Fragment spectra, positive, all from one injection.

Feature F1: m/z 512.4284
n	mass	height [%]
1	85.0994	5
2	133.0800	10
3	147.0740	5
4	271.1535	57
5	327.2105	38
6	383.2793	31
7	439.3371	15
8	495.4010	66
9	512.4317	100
No confident match or formula. Retention 3.5 min.

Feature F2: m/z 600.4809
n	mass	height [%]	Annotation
1	121.0652	6	C8H9O+
2	133.0866	8
3	165.0915	9	C10H13O2+
4	177.1127	6
5	209.1177	6	C12H17O3+
6	277.2170	10	C18H29O2+
7	359.2076	57	C18H31O7+
8	471.3328	86	C26H47O7+
9	583.4573	39	C34H63O7+
10	600.4833	100	precursor
Ion C34H66NO7+, likely [M+NH4]+ of C34H62O7; structure open. Likely class: Benzene and substituted derivatives. Confidence 0.99. Retention 3.5 min.
Chance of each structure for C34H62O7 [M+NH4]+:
- CCCCCCCCOCCOCCOCCOCCOCCOCCOc1ccc(C(C)(C)CC(C)(C)C)cc1 (in silico), p=10%
- CC(C)(C)CC(C)(C)c1ccc(OCCOCCOCCOCCOCCOCCO)c(C(C)(C)CC(C)(C)C)c1 (in silico), p=9%
- something else, p=81%

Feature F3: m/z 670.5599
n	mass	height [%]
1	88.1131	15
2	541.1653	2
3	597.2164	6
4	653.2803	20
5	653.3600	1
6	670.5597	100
No annotation. Retention 3.6 min.

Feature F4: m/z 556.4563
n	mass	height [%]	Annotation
1	89.0611	4
2	121.0653	12	C8H9O+
3	133.0863	10
4	165.0912	15	C10H13O2+
5	177.1125	4
6	209.1179	9	C12H17O3+
7	277.2176	6	C18H29O2+
8	315.1815	96	C16H27O6+
9	427.3067	96	C24H43O6+
10	539.4323	35	C32H59O6+
11	556.4578	100	precursor
Ion C32H62NO6+, likely [M+NH4]+ of C32H58O6; structure open. Likely class: Benzene and substituted derivatives. Confidence 0.99. Retention 3.7 min.
Chance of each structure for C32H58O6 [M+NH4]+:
- CCCCCCCCOCCOCCOCCOCCOCCOc1ccc(C(C)(C)CC(C)(C)C)cc1 (in silico), p=13%
- CCCCC(CC)COCCOCCOCCOCCOCCOc1ccc(C(C)(C)CC(C)(C)C)cc1 (in silico), p=6%
- something else, p=81%

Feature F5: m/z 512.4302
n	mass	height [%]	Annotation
1	121.0646	11	C8H9O+
2	133.0856	5
3	165.0909	12	C10H13O2+
4	209.1163	6	C12H17O3+
5	271.1538	86	C14H23O5+
6	383.2799	74	C22H39O5+
7	495.4044	18	C30H55O5+
8	512.4305	100	precursor
Ion C30H58NO5+, likely [M+NH4]+ of C30H54O5; structure open. Likely class: Benzene and substituted derivatives. Confidence 0.99. Retention 3.7 min.
Chance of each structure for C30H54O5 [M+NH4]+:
- CCCCCCCCOCCOCCOCCOCCOc1ccc(C(C)(C)CC(C)(C)C)cc1 (in silico), p=13%
- something else, p=87%

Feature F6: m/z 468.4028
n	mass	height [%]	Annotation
1	121.0651	11	C8H9O+
2	133.0869	5
3	165.0914	14	C10H13O2+
4	227.1291	91	C12H19O4+
5	339.2547	30	C20H35O4+
6	468.4057	100	precursor
Tentative composition C28H54NO4+. Likely class: Benzene and substituted derivatives. Confidence 0.81. Retention 3.8 min.

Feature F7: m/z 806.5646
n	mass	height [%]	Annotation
1	133.0885	1
2	184.0748	11
3	219.1764	2
4	233.2005	1
5	259.2023	1
6	271.2148	1
7	277.2261	2
8	289.2579	1
9	335.2097	1	C19H29NO4+•
10	665.5004	2
11	788.5051	4
12	789.0521	1
13	789.5508	4
14	789.5942	1
15	806.5749	100	precursor
Lipid: PC 38:6 (C46H80NO8P, [M+H]+). Retention 3.9 min.

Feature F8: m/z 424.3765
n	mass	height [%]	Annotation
1	57.0740	6
2	121.0651	12	C8H9O+
3	165.0907	10	C10H13O2+
4	183.1008	96	C10H15O3+
5	295.2269	18	C18H31O3+
6	424.3802	100	precursor
Tentative composition C26H50NO3+. Confidence 0.66. Retention 4.0 min.

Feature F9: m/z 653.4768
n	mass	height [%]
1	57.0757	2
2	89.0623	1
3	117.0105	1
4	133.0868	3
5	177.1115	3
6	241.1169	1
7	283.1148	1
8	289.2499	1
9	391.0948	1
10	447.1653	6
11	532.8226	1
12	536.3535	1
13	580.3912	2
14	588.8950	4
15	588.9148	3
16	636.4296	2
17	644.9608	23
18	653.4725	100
No annotation. Retention 4.3 min.

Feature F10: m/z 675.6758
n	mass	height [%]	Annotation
1	303.3046	7	C22H39+
2	321.3162	16	C22H41O+
3	338.3421	100	C22H44NO+
4	675.6807	55	precursor
Composition C44H87N2O2+; not identified further. Likely class: Fatty Acyls. Confidence 0.98. Retention 4.5 min.

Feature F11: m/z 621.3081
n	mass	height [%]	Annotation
1	223.0524	7	C11H12O3P+
2	271.2056	4	C19H27O+
3	279.1150	5	C15H20O3P+
4	335.1780	7
5	397.0625	2	C17H19O7P2+
6	433.1525	1	C19H31O7P2+
7	453.1234	10	C21H27O7P2+
8	509.1850	31	C25H35O7P2+
9	565.2473	18	C29H43O7P2+
10	621.3096	100	precursor
Ion C33H51O7P2+, likely [M+H]+ of C33H50O7P2; structure open. Likely class: Benzene and substituted derivatives. Confidence 0.94. Retention 4.6 min.
Chance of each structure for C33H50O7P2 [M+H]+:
- CC(C)(C)c1ccc(OP2OCC3(CO2)COP(=O)(Oc2ccc(C(C)(C)C)cc2C(C)(C)C)OC3)c(C(C)(C)C)c1, p=30%
- CC(C)(C)c1ccc(OP2(=O)OCC3(CO2)COP(=O)(c2ccc(C(C)(C)C)cc2C(C)(C)C)OC3)c(C(C)(C)C)c1 (in silico), p=4%
- something else, p=66%

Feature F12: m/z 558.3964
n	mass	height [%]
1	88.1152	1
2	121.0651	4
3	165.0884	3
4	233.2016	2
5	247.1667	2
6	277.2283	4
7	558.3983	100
No confident match or formula. Retention 4.9 min.

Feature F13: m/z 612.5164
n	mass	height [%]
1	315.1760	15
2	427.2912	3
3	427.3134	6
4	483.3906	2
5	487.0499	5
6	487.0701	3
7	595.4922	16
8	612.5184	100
No confident match or formula. Retention 5.0 min.

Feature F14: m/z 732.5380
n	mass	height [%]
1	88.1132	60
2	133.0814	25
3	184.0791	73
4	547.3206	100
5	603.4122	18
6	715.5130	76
Not annotated. Retention 5.0 min.

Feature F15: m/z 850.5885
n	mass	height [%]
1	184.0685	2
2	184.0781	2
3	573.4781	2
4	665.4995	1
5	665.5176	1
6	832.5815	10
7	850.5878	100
Unknown. Retention 5.0 min.

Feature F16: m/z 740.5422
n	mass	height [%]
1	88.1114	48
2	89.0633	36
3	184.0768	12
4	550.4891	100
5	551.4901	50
No annotation. Retention 5.1 min.

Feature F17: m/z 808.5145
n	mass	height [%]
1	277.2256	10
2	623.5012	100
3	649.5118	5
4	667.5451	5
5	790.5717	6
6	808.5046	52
PS 38:6, C44H74NO10P, [M+H]+; phosphatidylserine by its class-specific fragments. Retention 5.1 min.

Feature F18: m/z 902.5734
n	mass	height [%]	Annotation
1	625.5200	100
2	885.5534	19	C47H82O13P+
Lipid: PI 38:5 (C47H81O13P, [M+NH4]+). Retention 5.3 min.

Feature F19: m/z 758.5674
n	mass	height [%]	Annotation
1	124.9989	1
2	184.0734	13	C5H15NO4P+
3	617.5042	4	C39H70O3P+
4	758.5665	100	precursor
Ion C42H81NO8P+, likely [M+H]+ of C42H80NO8P; structure open. Likely class: Glycerophospholipids. Confidence 0.98. Retention 5.3 min.

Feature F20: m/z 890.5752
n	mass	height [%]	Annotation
1	327.2884	7	C20H39O3+
2	613.5179	100	C40H69O4+
3	873.5469	16	C46H82O13P+
4	890.5734	14	precursor
Ion C46H85NO13P+, likely [M+NH4]+ of C46H81O13P; structure open. Likely class: Glycerophospholipids. Confidence 0.99. Retention 5.4 min.

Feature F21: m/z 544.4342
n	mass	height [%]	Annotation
1	121.0649	6	C8H9O+
2	165.0908	10	C10H13O2+
3	209.1189	3
4	233.1917	2
5	277.2159	2	C18H29O2+
6	303.1593	34	C18H23O4+
7	544.4353	100	precursor
Ion C34H58NO4+, likely [M+NH4]+ of C34H54O4; structure open. Confidence 0.92. Retention 5.5 min.
Chance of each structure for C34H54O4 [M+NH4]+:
- CC(C)(C)CC(C)(C)c1ccc(OCCOCCOCCOc2ccc(C(C)(C)CC(C)(C)C)cc2)cc1 (in silico), p=17%
- something else, p=83%

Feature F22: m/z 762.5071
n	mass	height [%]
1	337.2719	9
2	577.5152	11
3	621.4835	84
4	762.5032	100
phosphatidylethanolamine; PE 38:7; C43H72NO8P; [M+H]+. Sum composition; the individual chains are not resolved. Retention 5.6 min.

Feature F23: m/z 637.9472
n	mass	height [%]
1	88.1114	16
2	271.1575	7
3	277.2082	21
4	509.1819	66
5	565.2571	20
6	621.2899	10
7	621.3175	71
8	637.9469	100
Not annotated. Retention 5.6 min.

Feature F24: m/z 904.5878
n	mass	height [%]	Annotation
1	341.3055	7	C21H41O3+
2	627.5336	100	C41H71O4+
3	887.5618	17	C47H84O13P+
4	904.5882	14	precursor
Ion C47H87NO13P+, likely [M+NH4]+ of C47H83O13P; structure open. Likely class: Glycerophospholipids. Confidence 0.99. Retention 5.7 min.

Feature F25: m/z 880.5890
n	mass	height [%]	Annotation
1	184.0733	14	C5H15NO4P+
2	603.5339	63	C39H71O4+
3	780.5566	4	C44H79NO8P+
4	781.5673	4
5	863.5746	17
6	880.5884	100	precursor
Composition C45H87NO13P+; not identified further. Likely class: Glycerophospholipids. Confidence 1.00. Retention 5.9 min.

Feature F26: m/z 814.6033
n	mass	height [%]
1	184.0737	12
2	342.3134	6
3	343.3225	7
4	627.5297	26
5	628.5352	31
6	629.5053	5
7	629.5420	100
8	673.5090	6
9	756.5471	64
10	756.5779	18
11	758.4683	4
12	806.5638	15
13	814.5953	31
Not annotated. Retention 5.9 min.

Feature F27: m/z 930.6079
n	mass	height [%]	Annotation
1	653.5492	100
2	913.5775	15	C49H86O13P+
3	930.6090	21	precursor
Ion C49H89NO13P+, likely [M+NH4]+ of C49H85O13P; structure open. Likely class: Glycerophospholipids. Confidence 1.00. Retention 5.9 min.

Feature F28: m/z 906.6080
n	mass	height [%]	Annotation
1	629.5497	100	C41H73O4+
2	889.5829	16	C47H86O13P+
Lipid: PI 38:3 (C47H85O13P, [M+NH4]+). Retention 6.0 min.

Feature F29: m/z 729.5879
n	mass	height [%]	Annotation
1	184.0735	33	C5H15NO4P+
2	729.5902	100	precursor
SM 36:2;O2, C41H81N2O6P, [M+H]+; sphingomyelin by its class-specific fragments. Retention 6.0 min.

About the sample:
Source: Rattus norvegicus
Study design: Rats selectively bred for low (LCR) or high (HCR) running capacity were sampled at rest or after 10 minutes of exercise. Mitochondria isolated from gastrocnemius muscle were profiled by lipidomics-style LC-MS. The design compares exercise versus rest and the two lines.
Material: isolated skeletal muscle mitochondria (gastrocnemius)
Method: positive mode
Strain: low capacity runner (LCR)
Treatment: rest (no exercise)
Title: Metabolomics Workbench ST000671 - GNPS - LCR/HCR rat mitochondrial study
